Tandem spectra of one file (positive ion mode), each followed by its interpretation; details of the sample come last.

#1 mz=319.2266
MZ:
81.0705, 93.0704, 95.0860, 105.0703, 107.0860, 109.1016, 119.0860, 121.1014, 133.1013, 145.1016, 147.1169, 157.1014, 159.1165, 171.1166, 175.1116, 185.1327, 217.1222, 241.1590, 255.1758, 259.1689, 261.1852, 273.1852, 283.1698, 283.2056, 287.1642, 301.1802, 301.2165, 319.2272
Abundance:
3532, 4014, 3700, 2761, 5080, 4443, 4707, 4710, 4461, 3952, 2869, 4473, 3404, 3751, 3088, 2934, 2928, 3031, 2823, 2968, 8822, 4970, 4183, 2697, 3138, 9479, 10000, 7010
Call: Ion formula C20H31O3+; adduct and structure open. Elutes at 9.9 min.
Assigned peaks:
- 81.0705: C6H9+
- 93.0704: C7H9+
- 95.0860: C7H11+
- 105.0703: C8H9+
- 107.0860: C8H11+
- 109.1016: C8H13+
- 119.0860: C9H11+
- 121.1014: C9H13+ (C11H18O3 lost)
- 133.1013: C10H13+ (C10H18O3 lost)
- 147.1169: C11H15+ (C9H16O3 lost)
- 157.1014: C12H13+ (C8H18O3 lost)
- 159.1165: C12H15+ (C8H16O3 lost)
- 171.1166: C13H15+ (C7H16O3 lost)
- 175.1116: C12H15O+ (C8H16O2 lost)
- 185.1327: C14H17+ (C6H14O3 lost)
- 217.1222: C14H17O2+ (C6H14O lost)
- 241.1590: C17H21O+ (C3H10O2 lost)
- 255.1758: C18H23O+ (C2H8O2 lost)
- 261.1852: C17H25O2+ (C3H6O lost)
- 273.1852: C18H25O2+ (C2H6O lost)
- 283.2056: C20H27O+ (2 H2O lost)
- 301.2165: C20H29O2+ (H2O lost)
- 319.2272: precursor
Chance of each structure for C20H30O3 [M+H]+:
- Steviol, C=C1CC23CCC4C(C)(C(=O)O)CCCC4(C)C2CCC1(O)C3 (0.13)
- not listed (0.87)

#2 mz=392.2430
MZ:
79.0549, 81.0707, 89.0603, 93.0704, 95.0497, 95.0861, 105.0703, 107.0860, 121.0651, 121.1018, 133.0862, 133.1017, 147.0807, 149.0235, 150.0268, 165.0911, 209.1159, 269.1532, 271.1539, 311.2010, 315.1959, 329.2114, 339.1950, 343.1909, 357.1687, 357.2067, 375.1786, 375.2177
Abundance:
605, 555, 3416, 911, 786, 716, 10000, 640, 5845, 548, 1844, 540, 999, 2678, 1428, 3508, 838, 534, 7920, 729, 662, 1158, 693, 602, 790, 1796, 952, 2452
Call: C22H34NO5+; most likely C22H30O5 as [M+NH4]+. No structure assigned. Elutes at 9.7 min.
Assigned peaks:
- 79.0549: C6H7+
- 81.0707: C6H9+
- 93.0704: C7H9+
- 95.0497: C6H7O+
- 95.0861: C7H11+
- 105.0703: C8H9+
- 107.0860: C8H11+
- 121.0651: C8H9O+
- 121.1018: C9H13+
- 133.1017: C10H13+
- 147.0807: C10H11O+
- 149.0235: C8H5O3+
- 165.0911: C10H13O2+
- 271.1539: C14H23O5+ (C8H11N lost)
- 311.2010: C21H27O2+ (CH7NO3 lost)
- 315.1959: C20H27O3+ (C2H7NO2 lost)
- 329.2114: C21H29O3+ (CH5NO2 lost)
- 343.1909: C21H27O4+ (CH7NO lost)
- 357.2067: C22H29O4+ (H2O + NH3 lost)
- 375.2177: C22H31O5+ (NH3 lost)

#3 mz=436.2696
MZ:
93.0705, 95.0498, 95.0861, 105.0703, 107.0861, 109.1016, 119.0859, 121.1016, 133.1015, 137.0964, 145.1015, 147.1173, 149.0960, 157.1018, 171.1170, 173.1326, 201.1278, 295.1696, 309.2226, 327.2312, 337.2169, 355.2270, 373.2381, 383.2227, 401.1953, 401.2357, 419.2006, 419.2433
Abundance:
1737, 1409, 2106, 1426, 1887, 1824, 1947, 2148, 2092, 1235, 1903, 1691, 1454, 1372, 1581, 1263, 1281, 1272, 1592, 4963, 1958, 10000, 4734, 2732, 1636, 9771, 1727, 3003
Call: C24H38NO6+; most likely C24H34O6 as [M+NH4]+. No structure assigned. Elutes at 9.5 min.
Assigned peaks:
- 93.0705: C7H9+
- 95.0498: C6H7O+
- 95.0861: C7H11+
- 105.0703: C8H9+
- 107.0861: C8H11+
- 109.1016: C8H13+
- 119.0859: C9H11+
- 121.1016: C9H13+
- 133.1015: C10H13+
- 137.0964: C9H13O+
- 147.1173: C11H15+
- 149.0960: C10H13O+
- 157.1018: C12H13+
- 171.1170: C13H15+
- 173.1326: C13H17+
- 201.1278: C14H17O+
- 309.2226: C22H29O+ (C2H9NO5 lost)
- 337.2169: C23H29O2+ (CH9NO4 lost)
- 355.2270: C23H31O3+ (CH7NO3 lost)
- 373.2381: C23H33O4+ (CH5NO2 lost)
- 383.2227: C24H31O4+ (2 H2O + NH3 lost)
- 419.2433: C24H35O6+ (NH3 lost)
Chance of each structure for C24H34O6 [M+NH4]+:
- CC(C)C1=CC23CCC4C(C)(C(=O)O)CCCC4(C)C2CC1C(C(=O)O)C3C(=O)O (0.16)
- CC(C)C1=CC23CCC4C(C)(C(=O)O)CCCC4(C)C2CC1C(OC=O)C3C(=O)O (0.04)
- not listed (0.80)

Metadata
Source given for the study: environmental samples
Acquired on: Q Exactive
Preparation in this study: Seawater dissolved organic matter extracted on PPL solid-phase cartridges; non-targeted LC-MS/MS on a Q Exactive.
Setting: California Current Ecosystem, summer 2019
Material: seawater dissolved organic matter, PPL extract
Extract: PPL solid-phase extraction
Dataset: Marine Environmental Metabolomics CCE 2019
